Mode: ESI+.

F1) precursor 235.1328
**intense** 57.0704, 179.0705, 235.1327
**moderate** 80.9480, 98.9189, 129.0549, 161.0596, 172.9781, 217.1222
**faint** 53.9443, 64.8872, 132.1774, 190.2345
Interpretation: C14H19O3+; most likely C14H18O3 as [M+H]+. No structure assigned. RT = 4.6 min.
Annotated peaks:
- 57.0704 = C4H9+ loss of C10H10O3
- 129.0549 = C6H9O3+ loss of C8H10
- 161.0596 = C10H9O2+ loss of C4H10O
- 179.0705 = C10H11O3+ loss of C4H8
- 217.1222 = C14H17O2+ loss of H2O
- 235.1327 = C14H19O3+ (precursor)
Possible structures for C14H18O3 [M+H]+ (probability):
- 3-(3-tert-butyl-4-methoxyphenyl)prop-2-enoic acid, COc1ccc(C=CC(=O)O)cc1C(C)(C)C, p=0.07
- 7-tert-butyl-5,8-dihydroxy-3,4-dihydro-2H-naphthalen-1-one, CC(C)(C)c1cc(O)c2c(c1O)C(=O)CCC2, p=0.03
- something else, p=0.90

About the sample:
Acquired on: Q Exactive
Run details: run type: blank
Data set: Mono-Colonized GF Reporter Mice
Accession: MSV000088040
